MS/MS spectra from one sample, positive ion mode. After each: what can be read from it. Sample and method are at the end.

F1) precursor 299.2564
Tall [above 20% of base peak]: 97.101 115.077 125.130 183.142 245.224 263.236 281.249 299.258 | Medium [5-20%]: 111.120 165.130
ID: Composition C18H35O3+; not identified further. Estimated probability 0.95. RT 408 s.
Peak formulas, by exact mass: 97.101 C7H13+ | 115.077 C6H11O2+ | 245.224 C18H29+ (loss of 3 H2O) | 263.236 C18H31O+ (loss of 2 H2O) | 281.249 C18H33O2+ (loss of H2O) | 299.258 precursor

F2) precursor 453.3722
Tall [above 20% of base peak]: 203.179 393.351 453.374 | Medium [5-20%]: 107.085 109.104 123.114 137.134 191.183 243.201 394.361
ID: Composition C31H49O2+; not identified further. Estimated probability 0.94. RT 540 s.
Peak formulas, by exact mass: 107.085 C8H11+ | 137.134 C10H17+ | 203.179 C15H23+ | 393.351 C29H45+ (loss of C2H4O2) | 453.374 precursor
Chance of each structure: COC(=O)C12CCC(C)(C)CC1C1=CCC3C4(C)CC=CC(C)(C)C4CCC3(C)C1(C)CC2 as [M+H]+, p=0.18 | COC(=O)C12CCC(C)(C)CC1C1=CCC3C4(C)CCC(=C(C)C)C4CCC3(C)C1(C)CC2 as [M+H]+, p=0.11 | COC(=O)C12CCC(C)(C)CC1C1=CCC3C4(C)CCC(O)C(C)(C)C4CCC3(C)C1(C)CC2 as [M+H-H2O]+, p=0.11 | COC(=O)C12CCC(C)(C)CC1C1=CCC3C4(C)CC=C(C(C)C)C4CCC3(C)C1(C)CC2 as [M+H]+, p=0.04 | not listed, p=0.56

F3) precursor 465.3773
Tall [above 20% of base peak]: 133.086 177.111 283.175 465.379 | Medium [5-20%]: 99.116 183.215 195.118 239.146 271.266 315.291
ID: C25H53O7+; most likely C25H52O7 as [M+H]+. No structure assigned. Likely class: Organooxygen compounds. Estimated probability 0.94. RT 399 s.
Peak formulas, by exact mass: 99.116 C7H15+ | 271.266 C17H35O2+ | 283.175 C12H27O7+ | 315.291 C19H39O3+ | 465.379 precursor
Chance of each structure for C25H52O7 [M+H]+: CCCCCCCCCCCCCOCCOCCOCCOCCOCCOCCO, p=0.21 | CC(C)CCCCCCCCCCOCCOCCOCCOCCOCCOCCO, p=0.12 | not listed, p=0.67

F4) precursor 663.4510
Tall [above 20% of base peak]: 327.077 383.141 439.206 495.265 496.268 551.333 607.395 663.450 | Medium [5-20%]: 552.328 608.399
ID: Formula C42H63O4P, ion [M+H]+. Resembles Tris(2,4-di-tert-butylphenyl)phosphate (CC(C)(C)c1ccc(OP(=O)(Oc2ccc(C(C)(C)C)cc2C(C)(C)C)Oc2ccc(C(C)(C)C)cc2C(C)(C)C)c(C(C)(C)C)c1) but not peak for peak; possibly an isomer. Class: Organic phosphoric acids and derivatives. RT 535 s.
Peak formulas, by exact mass: 327.077 C18H16O4P+ | 383.141 C22H24O4P+ | 439.206 C26H32O4P+ | 495.265 C30H40O4P+ | 551.333 C34H48O4P+ | 607.395 C38H56O4P+ (loss of C4H8) | 663.450 precursor

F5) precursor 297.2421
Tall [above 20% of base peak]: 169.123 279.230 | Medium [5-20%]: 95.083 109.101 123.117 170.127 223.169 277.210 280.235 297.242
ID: Composition C18H33O3+; not identified further. Estimated probability 1.00. RT 381 s.
Peak formulas, by exact mass: 109.101 C8H13+ | 123.117 C9H15+ | 169.123 C10H17O2+ | 223.169 C14H23O2+ (loss of C4H10O) | 279.230 C18H31O2+ (loss of H2O) | 297.242 precursor

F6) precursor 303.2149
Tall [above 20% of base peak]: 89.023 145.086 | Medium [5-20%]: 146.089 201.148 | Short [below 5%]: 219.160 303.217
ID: C16H31O5+; most likely C16H30O5 as [M+H]+. No structure assigned. Likely class: Fatty Acyls. Estimated probability 0.99. RT 405 s.
Peak formulas, by exact mass: 89.023 C3H5O3+ | 145.086 C7H13O3+ | 201.148 C11H21O3+ | 303.217 precursor
Chance of each structure for C16H30O5 [M+H]+: dibutyl 2-butoxybutanedioate, CCCCOC(=O)CC(OCCCC)C(=O)OCCCC, p=0.50 | bis(2-methylpropyl) 2-(2-methylpropoxy)butanedioate, CC(C)COC(=O)CC(OCC(C)C)C(=O)OCC(C)C, p=0.15 | not listed, p=0.35

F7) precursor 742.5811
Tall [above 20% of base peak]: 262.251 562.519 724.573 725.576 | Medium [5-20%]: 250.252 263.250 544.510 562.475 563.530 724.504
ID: C42H80NO9+; most likely C42H79NO9 as [M+H]+. No structure assigned. Likely class: Sphingolipids. Estimated probability 0.95. RT 538 s.
Peak formulas, by exact mass: 250.252 C17H32N+ | 262.251 C18H32N+ | 544.510 C36H66NO2+ | 562.519 C36H68NO3+ | 724.573 C42H78NO8+ (loss of H2O)

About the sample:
Source: Homo sapiens
Instrument: maXis
Sample: treatment: decomposition of donor body outdoors; clinical group: deceased; material: skin swab; extract: 80% methanol; method: reverse phase C18, positive ESI, maXis II
Project: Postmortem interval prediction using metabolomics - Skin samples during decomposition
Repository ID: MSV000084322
